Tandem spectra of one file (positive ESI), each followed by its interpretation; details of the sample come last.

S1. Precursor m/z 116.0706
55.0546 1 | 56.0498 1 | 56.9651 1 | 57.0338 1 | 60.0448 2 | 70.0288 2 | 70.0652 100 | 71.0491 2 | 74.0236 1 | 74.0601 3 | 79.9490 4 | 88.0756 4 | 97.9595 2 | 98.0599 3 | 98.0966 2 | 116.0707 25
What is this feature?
C5H9NO2, seen as [M+H]+; assigned to Proline, O=C(O)C1CCCN1. Likely class: Carboxylic acids and derivatives. Estimated probability 0.90. tR 100 s.
Candidates for C5H9NO2 [M+H]+, with the chance of each: Proline, O=C(O)C1CCCN1, p=0.90; not listed, p=0.10

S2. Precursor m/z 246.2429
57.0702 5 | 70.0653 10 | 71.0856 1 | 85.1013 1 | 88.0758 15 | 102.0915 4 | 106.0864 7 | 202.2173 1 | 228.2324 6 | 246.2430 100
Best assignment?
Ion formula C14H32NO2+; adduct and structure open. Estimated probability 1.00. tR 158 s.

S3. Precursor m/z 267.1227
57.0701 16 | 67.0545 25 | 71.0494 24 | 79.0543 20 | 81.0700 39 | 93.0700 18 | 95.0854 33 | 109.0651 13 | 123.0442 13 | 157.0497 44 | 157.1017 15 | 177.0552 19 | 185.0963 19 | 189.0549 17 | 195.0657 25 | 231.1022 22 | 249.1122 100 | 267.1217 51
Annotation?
Fragment formulas: 249.1122 C14H17O4+, 195.0657 C10H11O4+, 157.0497 C7H9O4+, 95.0854 C7H11+, 81.0700 C6H9+, 67.0545 C5H7+. Ion formula C14H19O5+; adduct and structure open. Estimated probability 0.98. tR 163 s.

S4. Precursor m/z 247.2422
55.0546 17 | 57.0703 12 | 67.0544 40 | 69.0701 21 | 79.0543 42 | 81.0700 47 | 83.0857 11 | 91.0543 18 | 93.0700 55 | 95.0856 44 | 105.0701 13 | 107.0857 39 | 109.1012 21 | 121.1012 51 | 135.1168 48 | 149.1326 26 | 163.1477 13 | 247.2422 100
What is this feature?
Level 4: C18H31+. tR 10 s.

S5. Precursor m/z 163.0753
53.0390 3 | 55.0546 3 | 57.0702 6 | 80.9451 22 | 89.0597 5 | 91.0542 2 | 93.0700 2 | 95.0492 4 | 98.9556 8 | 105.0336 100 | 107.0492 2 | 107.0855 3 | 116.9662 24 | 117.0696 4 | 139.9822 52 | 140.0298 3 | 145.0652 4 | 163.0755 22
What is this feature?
Ion formula C10H11O2+; adduct and structure open. Estimated probability 1.00. tR 163 s.
Candidates for C10H10O2 [M+H]+, with the chance of each: Allyl benzoate, C=CCOC(=O)c1ccccc1, p=0.48; Benzoylacetone, CC(=O)CC(=O)c1ccccc1, p=0.17; not listed, p=0.35

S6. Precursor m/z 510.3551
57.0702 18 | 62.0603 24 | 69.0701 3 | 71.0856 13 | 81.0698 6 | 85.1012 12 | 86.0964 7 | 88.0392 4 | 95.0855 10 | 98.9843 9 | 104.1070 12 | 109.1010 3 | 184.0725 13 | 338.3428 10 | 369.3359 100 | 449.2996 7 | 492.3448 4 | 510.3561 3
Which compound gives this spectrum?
Ion formula C25H53NO7P+; adduct and structure open. Likely class: Glycerophospholipids. Estimated probability 1.00. tR 187 s.

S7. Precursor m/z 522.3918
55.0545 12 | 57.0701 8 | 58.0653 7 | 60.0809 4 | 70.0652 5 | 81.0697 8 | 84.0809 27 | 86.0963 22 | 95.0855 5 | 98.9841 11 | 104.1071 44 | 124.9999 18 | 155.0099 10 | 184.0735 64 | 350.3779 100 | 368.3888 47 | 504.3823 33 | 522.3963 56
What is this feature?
Unknown. tR 196 s.

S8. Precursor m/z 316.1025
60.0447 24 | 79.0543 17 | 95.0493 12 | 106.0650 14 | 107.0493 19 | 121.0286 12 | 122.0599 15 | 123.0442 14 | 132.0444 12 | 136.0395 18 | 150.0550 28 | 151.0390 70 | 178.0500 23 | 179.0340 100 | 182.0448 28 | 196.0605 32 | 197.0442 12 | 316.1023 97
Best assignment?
Ion formula C13H18NO8+; adduct and structure open. Estimated probability 1.00. tR 137 s.

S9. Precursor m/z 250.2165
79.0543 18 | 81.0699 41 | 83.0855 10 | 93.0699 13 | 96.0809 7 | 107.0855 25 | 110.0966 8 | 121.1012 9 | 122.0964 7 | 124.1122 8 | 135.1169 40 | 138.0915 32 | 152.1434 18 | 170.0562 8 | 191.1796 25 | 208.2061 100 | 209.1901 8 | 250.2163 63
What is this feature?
Assigned ions: 208.2061 C14H26N+, 135.1169 C10H15+, 81.0699 C6H9+. Ion formula C16H28NO+; adduct and structure open. Estimated probability 0.93. tR 172 s.

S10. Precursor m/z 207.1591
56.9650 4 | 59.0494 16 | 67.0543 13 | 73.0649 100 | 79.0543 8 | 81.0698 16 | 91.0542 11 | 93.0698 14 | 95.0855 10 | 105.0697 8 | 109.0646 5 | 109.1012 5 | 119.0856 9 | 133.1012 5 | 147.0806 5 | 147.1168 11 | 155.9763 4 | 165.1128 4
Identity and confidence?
Main product ions: 93.0698 C7H9+, 91.0542 C7H7+, 81.0698 C6H9+, 73.0649 C4H9O+, 67.0543 C5H7+, 59.0494 C3H7O+. Likely formula C10H22O4 ([M+H]+, ion C10H23O4+). Likely class: Organooxygen compounds. Estimated probability 0.96. tR 151 s.

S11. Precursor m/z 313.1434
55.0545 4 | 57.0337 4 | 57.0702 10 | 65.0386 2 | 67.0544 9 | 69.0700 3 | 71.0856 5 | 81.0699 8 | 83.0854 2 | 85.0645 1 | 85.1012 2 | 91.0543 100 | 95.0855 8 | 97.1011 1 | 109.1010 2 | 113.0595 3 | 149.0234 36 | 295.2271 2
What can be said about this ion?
Ion formula C19H21O4+; adduct and structure open. Likely class: Benzene and substituted derivatives. Estimated probability 1.00. tR 184 s.

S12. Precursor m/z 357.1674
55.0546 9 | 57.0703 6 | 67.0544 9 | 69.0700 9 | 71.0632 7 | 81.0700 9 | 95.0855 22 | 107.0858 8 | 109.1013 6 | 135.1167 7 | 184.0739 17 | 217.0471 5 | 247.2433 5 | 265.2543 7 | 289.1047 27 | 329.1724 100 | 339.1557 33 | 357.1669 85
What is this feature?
Main product ions: 339.1557 C19H24NaO4+, 329.1724 C18H26NaO4+, 289.1047 C14H18NaO5+, 95.0855 C7H11+, 69.0700 C5H9+, 67.0544 C5H7+. Likely formula C19H26O5 ([M+Na]+, ion C19H26NaO5+). Estimated probability 0.91. tR 164 s.

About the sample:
Instrument: Q Exactive
This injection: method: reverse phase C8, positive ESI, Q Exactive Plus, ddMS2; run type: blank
Data set: Mice GIMap Large-Intestine Positive
